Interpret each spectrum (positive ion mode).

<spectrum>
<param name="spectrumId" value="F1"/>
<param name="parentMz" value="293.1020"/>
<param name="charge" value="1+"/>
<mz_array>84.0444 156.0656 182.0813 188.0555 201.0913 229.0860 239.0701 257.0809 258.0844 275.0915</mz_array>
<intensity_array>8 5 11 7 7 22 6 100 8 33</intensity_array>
<annotation>"" "" "" "" "C13H13O2+ (C2H4O4 lost)" "C14H13O3+ (CH2O2 + H2O lost)" "C15H11O3+ (3 H2O lost)" "C15H13O4+ (2 H2O lost)" "" "C15H15O5+ (H2O lost)"</annotation>
</spectrum>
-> [M+H]+ of C15H16O6. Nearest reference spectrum Altenuene, C1(O)CC2(C)OC(=O)c3c(O)cc(OC)cc3C2=CC1O; the fit is partial, so an isomer is as likely. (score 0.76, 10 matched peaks). It comes off at 436 s.

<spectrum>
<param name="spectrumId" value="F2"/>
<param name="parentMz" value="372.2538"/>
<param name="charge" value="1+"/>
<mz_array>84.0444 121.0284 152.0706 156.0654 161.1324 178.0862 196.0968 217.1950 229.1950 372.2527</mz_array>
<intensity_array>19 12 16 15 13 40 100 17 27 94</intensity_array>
<annotation>"C4H6NO+" "C7H5O2+" "C8H10NO2+" "C7H10NO3+" "C12H17+" "C10H12NO2+" "C10H14NO3+" "C16H25+" "C17H25+" "C23H34NO3+ (precursor)"</annotation>
</spectrum>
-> Likely formula C23H33NO3 ([M+H]+, ion C23H34NO3+). It comes off at 436 s.

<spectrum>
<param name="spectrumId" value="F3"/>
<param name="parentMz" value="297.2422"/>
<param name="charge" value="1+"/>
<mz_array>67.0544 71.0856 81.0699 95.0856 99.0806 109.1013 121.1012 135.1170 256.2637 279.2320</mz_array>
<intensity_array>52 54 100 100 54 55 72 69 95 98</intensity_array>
<annotation>"C5H7+" "C5H11+" "C6H9+" "C7H11+" "C6H11O+" "C8H13+" "C9H13+" "C10H15+" "" "C18H31O2+ (H2O lost)"</annotation>
</spectrum>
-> The ion is C18H33O3+. It comes off at 442 s.

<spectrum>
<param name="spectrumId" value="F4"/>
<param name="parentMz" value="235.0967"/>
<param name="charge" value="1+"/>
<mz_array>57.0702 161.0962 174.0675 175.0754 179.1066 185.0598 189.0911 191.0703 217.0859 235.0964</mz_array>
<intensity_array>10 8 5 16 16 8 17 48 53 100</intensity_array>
<annotation>"C4H9+" "C11H13O+ (C2H2O3 lost)" "" "C11H11O2+ (C2H4O2 lost)" "C11H15O2+ (C2O2 lost)" "C12H9O2+ (CH6O2 lost)" "C12H13O2+ (CH2O2 lost)" "C11H11O3+ (C2H4O lost)" "C13H13O3+ (H2O lost)" "C13H15O4+ (precursor)"</annotation>
</spectrum>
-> Likely formula C13H14O4 ([M+H]+, ion C13H15O4+). It comes off at 436 s.

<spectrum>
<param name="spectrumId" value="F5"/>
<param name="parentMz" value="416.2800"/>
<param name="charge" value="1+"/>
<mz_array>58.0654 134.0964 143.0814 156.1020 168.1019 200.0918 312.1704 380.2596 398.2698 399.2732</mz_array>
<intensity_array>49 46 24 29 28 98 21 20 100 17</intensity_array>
<annotation>"C3H8N+" "C9H12N+" "" "C8H14NO2+" "C9H14NO2+" "C9H14NO4+" "" "C25H34NO2+ (2 H2O lost)" "C25H36NO3+ (H2O lost)" ""</annotation>
</spectrum>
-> Likely formula C25H37NO4 ([M+H]+, ion C25H38NO4+). It comes off at 440 s.
Chance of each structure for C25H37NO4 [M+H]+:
- 0.27 CC1CC(C)C2C(C=CC(C3(C)OC3C)C2C(=O)C2=C(O)C(C(C)C)N(C)C2=O)C1
- 0.73 something else

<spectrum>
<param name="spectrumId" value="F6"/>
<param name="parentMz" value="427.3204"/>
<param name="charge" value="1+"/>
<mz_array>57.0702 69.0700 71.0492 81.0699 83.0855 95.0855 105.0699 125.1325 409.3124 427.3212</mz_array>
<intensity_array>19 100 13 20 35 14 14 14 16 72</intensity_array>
<annotation>"C4H9+" "C5H9+" "" "C6H9+" "C6H11+" "C7H11+" "C8H9+" "" "" "C28H43O3+ (precursor)"</annotation>
</spectrum>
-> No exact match. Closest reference: enoxolone, CC1(C(=O)O)CCC2(C)CCC3(C)C(=CC(=O)C4C5(C)CCC(O)C(C)(C)C5CCC43C)C2C1 ([M+H-H2O]+ 453.3363), shifted by -26.0157 (-C2H2). Ion formula C28H43O3+. The scaffold is a hypothesis. It comes off at 440 s.

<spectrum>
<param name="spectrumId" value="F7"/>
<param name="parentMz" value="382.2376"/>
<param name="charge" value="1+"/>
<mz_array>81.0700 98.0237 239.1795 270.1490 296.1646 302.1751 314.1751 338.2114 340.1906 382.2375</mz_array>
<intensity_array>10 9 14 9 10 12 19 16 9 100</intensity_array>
<annotation>"C6H9+" "C4H4NO2+" "C18H23+" "C17H20NO2+" "C19H22NO2+ (C5H10O lost)" "C18H24NO3+ (C6H8 lost)" "C19H24NO3+ (C5H8 lost)" "C22H28NO2+ (C2H4O lost)" "C21H26NO3+ (C3H6 lost)" "C24H32NO3+ (precursor)"</annotation>
</spectrum>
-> The ion is C24H32NO3+. It comes off at 443 s.

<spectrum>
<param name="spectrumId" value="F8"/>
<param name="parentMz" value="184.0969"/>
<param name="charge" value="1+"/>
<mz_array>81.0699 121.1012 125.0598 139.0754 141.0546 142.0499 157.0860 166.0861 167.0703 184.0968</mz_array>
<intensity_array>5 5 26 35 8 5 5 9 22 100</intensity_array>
<annotation>"C6H9+" "" "C7H9O2+ (C2H5NO lost)" "C8H11O2+ (CH3NO lost)" "C7H9O3+ (C2H5N lost)" "C6H8NO3+ (C3H6 lost)" "C8H13O3+ (HCN lost)" "C9H12NO2+ (H2O lost)" "C9H11O3+ (NH3 lost)" "C9H14NO3+ (precursor)"</annotation>
</spectrum>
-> Likely formula C9H13NO3 ([M+H]+, ion C9H14NO3+). It comes off at 441 s.
Chance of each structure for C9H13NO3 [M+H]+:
- 0.15 3-Aipta, CC(=O)C1=C(O)C(C(C)C)NC1=O
- 0.85 something else

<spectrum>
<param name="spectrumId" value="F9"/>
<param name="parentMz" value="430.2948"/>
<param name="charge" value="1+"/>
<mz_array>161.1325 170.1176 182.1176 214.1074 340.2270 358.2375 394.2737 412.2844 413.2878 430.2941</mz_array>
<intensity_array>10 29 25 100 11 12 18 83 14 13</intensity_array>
<annotation>"C12H17+" "C9H16NO2+ (*c1c(O)c(C(C)CC)n(C)c1O)" "C10H16NO2+" "C10H16NO4+" "C22H30NO2+ (C4H10O2 lost)" "C22H32NO3+ (*C1C=CC2CC(C)CC(C)C2C1C(=O)c1c(O)c(C(C)CC)n(C)c1O)" "C26H36NO2+ (2 H2O lost)" "C26H38NO3+ (H2O lost)" "" "C26H40NO4+ (precursor)"</annotation>
</spectrum>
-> Level 2: C26H39NO4 | [M+H]+ | C1=CC2CC(C)CC(C)C2C(C(=O)c2c(O)c(C(C)CC)n(C)c2O)C1C1(C)OC1C. It comes off at 441 s.

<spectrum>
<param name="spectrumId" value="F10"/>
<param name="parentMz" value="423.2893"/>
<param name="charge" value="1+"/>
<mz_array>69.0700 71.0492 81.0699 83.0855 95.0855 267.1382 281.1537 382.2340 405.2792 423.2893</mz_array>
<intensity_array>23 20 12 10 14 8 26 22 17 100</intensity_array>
<annotation>"C5H9+" "C4H7O+" "C6H9+" "C6H11+" "C7H11+" "C18H19O2+" "C19H21O2+" "" "C28H37O2+ (H2O lost)" "C28H39O3+ (precursor)"</annotation>
</spectrum>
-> The ion is C28H39O3+. It comes off at 435 s.

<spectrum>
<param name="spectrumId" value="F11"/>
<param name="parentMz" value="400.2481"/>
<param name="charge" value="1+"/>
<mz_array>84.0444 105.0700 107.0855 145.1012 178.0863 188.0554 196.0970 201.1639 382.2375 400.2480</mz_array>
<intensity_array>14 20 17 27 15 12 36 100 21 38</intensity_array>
<annotation>"C4H6NO+" "C8H9+" "C8H11+" "C11H13+" "C10H12NO2+" "" "C10H14NO3+" "C15H21+" "C24H32NO3+ (H2O lost)" "C24H34NO4+ (precursor)"</annotation>
</spectrum>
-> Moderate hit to Altersetin, CC=CC=CC1C=CC2CC(C)CCC2C1(C)C(O)=C1C(=O)C(C(C)O)N=C1O; C24H33NO4 as [M+H]+. The formula is firmer than the structure. The isomer CC=CC=CC1C=CC2CC(C)CCC2C1(C)C(=O)c1c(O)[nH]c(C(C)O)c1O fits about as well. It comes off at 444 s.

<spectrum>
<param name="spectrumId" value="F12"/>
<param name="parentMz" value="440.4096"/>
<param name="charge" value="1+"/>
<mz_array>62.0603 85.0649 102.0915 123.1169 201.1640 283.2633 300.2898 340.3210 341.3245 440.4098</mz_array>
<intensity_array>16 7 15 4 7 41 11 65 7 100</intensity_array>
<annotation>"C2H8NO+" "C5H9O+" "C5H12NO+" "C9H15+" "C15H21+" "C18H35O2+" "C18H38NO2+" "C21H42NO2+" "" "C27H54NO3+ (precursor)"</annotation>
</spectrum>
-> Likely formula C27H53NO3 ([M+H]+, ion C27H54NO3+). It comes off at 438 s.
Chance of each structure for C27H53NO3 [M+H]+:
- 0.20 CCCCCCCCCCCCCCCC(=O)OCCN1C(C)(C)CC(O)CC1(C)C (in silico)
- 0.80 something else

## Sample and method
Organism or sample type: Alternaria
Acquired on: Q Exactive
Preparation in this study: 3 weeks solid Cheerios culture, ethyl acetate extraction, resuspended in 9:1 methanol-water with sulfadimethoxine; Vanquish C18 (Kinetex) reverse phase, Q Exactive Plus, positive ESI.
Extract: ethyl acetate
Time: 3 weeks
Method: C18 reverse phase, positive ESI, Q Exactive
Material: fungal culture extract
Study: Chemical and Genetic Fungal Diversity
Tags: LCMS, ALTERNARIA
Repository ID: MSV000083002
